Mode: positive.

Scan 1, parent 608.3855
89.060 100 C4H9O2+
133.086 59 C6H13O3+
177.112 15 C8H17O4+
87.044 12 C4H7O2+
131.070 4
90.063 3
134.089 3
221.139 2 C10H21O5+
175.097 2
-> Tentative: HO-PEG13-OH (C26H54O14, [M+NH4]+), C(CO)OCCOCCOCCOCCOCCOCCOCCOCCOCCOCCOCCOCCO, or a close isomer. RT = 2.1 min

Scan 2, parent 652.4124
89.060 100 C4H9O2+
133.086 57 C6H13O3+
87.044 14 C4H7O2+
177.112 14 C8H17O4+
131.070 4 C6H11O3+
90.063 3
134.089 3
221.138 2 C10H21O5+
117.091 2 C6H13O2+
-> Tentative: HO-PEG14-OH (C28H58O15, [M+NH4]+), OCCOCCOCCOCCOCCOCCOCCOCCOCCOCCOCCOCCOCCOCCO, or a close isomer. RT = 2.2 min

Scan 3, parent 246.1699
211.133 100 C12H19O3+
193.122 38 C12H17O2+
125.060 19 C7H9O2+
95.086 19 C7H11+
212.136 15
165.128 11 C11H17O+
123.080 8 C8H11O+
183.138 7 C11H19O2+
125.096 6 C8H13O+
194.126 6
71.049 6 C4H7O+
124.087 6
175.112 5 C12H15O+
81.070 4 C6H9+
121.065 4 C8H9O+
97.101 4
246.170 3 C12H24NO4+ (precursor)
147.117 3
-> C12H24NO4+; most likely C12H20O4 as [M+NH4]+. No structure assigned. (p = 0.97). RT = 2.1 min

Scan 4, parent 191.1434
191.143 100 C13H19O+ (precursor)
133.101 69 C10H13+
173.133 60 C13H17+
135.081 40 C9H11O+
131.086 36 C10H11+
167.977 34
109.101 25 C8H13+
107.086 23 C8H11+
145.101 23 C11H13+
139.982 22
149.133 21 C11H17+
121.101 20 C9H13+
105.070 18 C8H9+
149.097 18 C10H13O+
119.086 17 C9H11+
147.117 15 C11H15+
69.070 15 C5H9+
81.070 12 C6H9+
-> The ion is C13H19O+. (p = 1.00). RT = 2.2 min

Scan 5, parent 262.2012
227.164 100 C13H23O3+
127.112 88 C8H15O+
109.101 83 C8H13+
209.154 71 C13H21O2+
151.112 34 C10H15O+
191.143 22 C13H19O+
123.081 21 C8H11O+
228.168 16
71.050 14 C4H7O+
169.122 13 C10H17O2+
210.157 11
99.044 11 C5H7O2+
127.075 11 C7H11O2+
99.081 10 C6H11O+
149.133 10 C11H17+
173.133 9 C13H17+
133.101 9 C10H13+
128.115 9
-> C13H28NO4+; most likely C13H24O4 as [M+NH4]+. No structure assigned. (p = 0.99). RT = 2.1 min.
Ranked candidates for C13H24O4 [M+NH4]+: CC(=O)CCC(O)C1(C)CCC(C(C)(C)O)O1 0.11; something else 0.89

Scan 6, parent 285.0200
156.011 100 C6H6NO2S+
108.044 31 C6H6NO+
92.050 20 C6H6N+
285.020 16 C10H10ClN4O2S+ (precursor)
157.015 7
130.017 3 C4H5ClN3+
141.091 3
109.048 2
110.060 2 C6H8NO+
-> Neutral formula C10H9ClN4O2S ([M+H]+); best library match Sulfachloropyridazine, SMILES Nc1ccc(S(=O)(=O)Nc2ccc(Cl)nn2)cc1. Alternative with the same formula: Sulfaclozine (Nc1ccc(S(=O)(=O)Nc2cncc(Cl)n2)cc1). (Benzenoids / Benzene and substituted derivatives). RT = 2.1 min

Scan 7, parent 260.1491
183.102 100 C10H15O3+
165.091 29 C10H13O2+
243.123 28 C12H19O5+
123.081 27 C8H11O+
207.102 27 C12H15O3+
99.044 21 C5H7O2+
143.107 20 C8H15O2+
119.086 17 C9H11+
184.105 14
147.081 11 C10H11O+
179.107 8 C11H15O2+
225.113 7 C12H17O4+
155.107 7 C9H15O2+
137.096 7 C9H13O+
125.096 7 C8H13O+
95.086 7 C7H11+
207.137 6
244.126 5
-> The ion is C12H22NO5+. (p = 1.00). RT = 2.1 min

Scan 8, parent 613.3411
255.102 100 C16H15O3+
613.341 61 C26H54NaO14+ (precursor)
213.091 25 C14H13O2+
85.029 9 C4H5O2+
273.112 6 C16H17O4+
145.050 4 C6H9O4+
181.049 4 C9H9O4+
127.039 3
167.070 3
321.112 3
417.155 2
-> [M+Na]+ of C26H54O14: HO-PEG13-OH, OCCOCCOCCOCCOCCOCCOCCOCCOCCOCCOCCOCCOCCO. Likely class: Organooxygen compounds. Another ion of the same compound would help confirm this. (p = 0.90). RT = 2.1 min

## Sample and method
Sample origin: Homo sapiens
Acquired on: Q Exactive
Study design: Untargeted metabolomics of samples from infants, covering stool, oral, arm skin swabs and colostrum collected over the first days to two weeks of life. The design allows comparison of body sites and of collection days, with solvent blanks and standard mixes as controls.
Extract: ethanol-water (9:1)
Method: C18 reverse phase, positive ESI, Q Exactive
Material: oral cavity swab
Time: day 3
